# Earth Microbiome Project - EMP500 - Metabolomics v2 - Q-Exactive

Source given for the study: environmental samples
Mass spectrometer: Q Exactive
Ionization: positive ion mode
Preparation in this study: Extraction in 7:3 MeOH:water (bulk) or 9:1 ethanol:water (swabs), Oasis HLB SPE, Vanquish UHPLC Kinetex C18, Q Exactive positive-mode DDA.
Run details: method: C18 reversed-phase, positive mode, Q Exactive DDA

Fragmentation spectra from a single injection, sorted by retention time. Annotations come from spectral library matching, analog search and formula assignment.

dict(spectrum="F1", precursor_mz=171.1491, z="1+", rt_s=17, moz=np.array([72.0446, 100.0756, 127.0865, 153.1021, 171.1490]), abundance=np.array([26, 999, 27, 44, 488]), ion=["", "C5H10NO+", "", "", "C9H19N2O+ precursor"])
ID: C9H19N2O+; most likely C9H18N2O as [M+H]+. No structure assigned.
Possible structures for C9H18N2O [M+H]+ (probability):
N-(3-pyrrolidin-1-ylpropyl)acetamide, CC(=O)NCCCN1CCCC1 (in silico), p=0.11
not listed, p=0.89

dict(spectrum="F2", precursor_mz=144.1019, z="1+", rt_s=18, moz=np.array([56.0499, 70.0654, 79.0543, 80.0496, 81.0700, 82.0652, 84.0808, 97.0284, 97.0648, 98.0599, 98.0964, 102.0218, 108.0807, 109.0647, 113.0293, 120.0196, 121.0163, 126.0371, 126.0912, 127.0753, 130.0168, 144.1018]), abundance=np.array([10, 16, 10, 22, 27, 41, 145, 17, 25, 10, 22, 11, 64, 55, 38, 30, 13, 43, 212, 11, 12, 999]), ion=["C3H6N+", "C4H8N+", "C6H7+", "C5H6N+", "C6H9+", "C5H8N+", "C5H10N+", "", "C6H9O+", "C5H8NO+", "C6H12N+", "", "C7H10N+", "C7H9O+", "", "", "", "", "C7H12NO+", "C7H11O2+", "", "C7H14NO2+ precursor"])
ID: The ion is C7H14NO2+.

dict(spectrum="F3", precursor_mz=162.0760, z="1+", rt_s=18, moz=np.array([60.0448, 69.0338, 70.0654, 72.0447, 81.0700, 84.0445, 85.0285, 96.0443, 97.0284, 98.0600, 101.0233, 103.0389, 114.0549, 115.0388, 126.0549, 126.0913, 127.0389, 132.0654, 144.0654, 156.9747, 157.0345, 162.0763]), abundance=np.array([278, 120, 181, 590, 74, 823, 216, 228, 245, 281, 132, 140, 894, 71, 255, 89, 105, 187, 362, 468, 250, 999]), ion=["C2H6NO+", "C4H5O+", "C4H8N+", "C3H6NO+", "", "C4H6NO+", "C4H5O2+", "C5H6NO+", "C5H5O2+", "C5H8NO+", "C4H5O3+", "C4H7O3+", "C5H8NO2+", "C5H7O3+", "C6H8NO2+", "", "C6H7O3+", "C5H10NO3+", "C6H10NO3+", "", "", "C6H12NO4+ precursor"])
ID: The ion is C6H12NO4+.

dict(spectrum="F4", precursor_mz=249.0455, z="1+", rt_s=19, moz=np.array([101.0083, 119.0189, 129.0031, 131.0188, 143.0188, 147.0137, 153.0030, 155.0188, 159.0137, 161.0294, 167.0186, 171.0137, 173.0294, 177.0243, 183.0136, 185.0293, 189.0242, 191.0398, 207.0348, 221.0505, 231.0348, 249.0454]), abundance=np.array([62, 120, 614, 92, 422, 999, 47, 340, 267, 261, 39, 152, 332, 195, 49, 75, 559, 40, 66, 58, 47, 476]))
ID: Not annotated.

dict(spectrum="F5", precursor_mz=160.0968, z="1+", rt_s=21, moz=np.array([55.0547, 60.0812, 72.0810, 79.0544, 83.0492, 87.0441, 90.0913, 96.0807, 100.0757, 101.0597, 102.0911, 107.0491, 113.9636, 114.0912, 118.0862, 119.0188, 124.0756, 125.0597, 128.0194, 133.0343, 142.0862, 160.0968]), abundance=np.array([85, 224, 16, 49, 63, 35, 24, 30, 31, 457, 15, 41, 31, 27, 39, 36, 289, 201, 38, 23, 473, 999]), ion=["C4H7+", "C3H10N+", "", "C6H7+", "C5H7O+", "C4H7O2+", "C4H12NO+", "C6H10N+", "C5H10NO+", "C5H9O2+", "", "C7H7O+", "", "C6H12NO+", "C5H12NO2+", "", "C7H10NO+", "C7H9O2+", "", "", "C7H12NO2+", "C7H14NO3+ precursor"])
ID: C7H14NO3+; most likely C7H13NO3 as [M+H]+. No structure assigned.

dict(spectrum="F6", precursor_mz=202.1800, z="1+", rt_s=21, moz=np.array([57.0705, 62.0604, 84.0809, 85.0648, 102.0913, 123.1168, 124.0759, 126.0914, 142.0861, 143.0705, 144.1020, 146.1172, 160.0969, 184.0791, 184.0968, 184.1325, 185.1284, 191.9895, 202.1799]), abundance=np.array([10, 173, 28, 31, 490, 23, 16, 13, 26, 13, 15, 16, 13, 29, 15, 19, 18, 30, 999]), ion=["", "C2H8NO+", "C5H10N+", "C5H9O+", "C5H12NO+", "C9H15+", "", "", "", "", "", "C7H16NO2+", "", "", "", "", "", "", "C11H24NO2+ precursor"])
ID: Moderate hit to 4-Hydroxy-1-(2-hydroxyethyl)-2,2,6,6-tetramethylpiperidine, CC1(C)CC(O)CC(C)(C)N1CCO; C11H23NO2 as [M+H]+. The formula is firmer than the structure.

dict(spectrum="F7", precursor_mz=121.0647, z="1+", rt_s=23, moz=np.array([53.0391, 55.0182, 77.0387, 81.0449, 91.0542, 93.0451, 93.0699, 95.0491, 103.0542, 105.0447, 121.0647]), abundance=np.array([18, 10, 14, 38, 272, 11, 447, 140, 366, 32, 999]), ion=["", "", "", "", "C7H7+", "", "C7H9+", "C6H7O+", "C8H7+", "", "C8H9O+ precursor"])
ID: The ion is C8H9O+.

dict(spectrum="F8", precursor_mz=158.1175, z="1+", rt_s=23, moz=np.array([57.0704, 58.0656, 70.0654, 72.0810, 81.0699, 84.0808, 85.0648, 87.0441, 97.0077, 98.0964, 99.0440, 102.0913, 106.9918, 112.0757, 112.0873, 112.1119, 123.1169, 125.0025, 140.0707, 140.1067, 141.1106, 158.1177]), abundance=np.array([59, 759, 69, 45, 33, 58, 84, 48, 40, 79, 44, 155, 44, 38, 47, 111, 171, 115, 35, 97, 33, 999]), ion=["C4H9+", "C3H8N+", "C4H8N+", "C4H10N+", "C6H9+", "C5H10N+", "C5H9O+", "C4H7O2+", "", "C6H12N+", "C5H7O2+", "C5H12NO+", "", "C6H10NO+", "", "C7H14N+", "", "", "", "C8H14NO+", "", "C8H16NO2+ precursor"])
ID: The ion is C8H16NO2+.
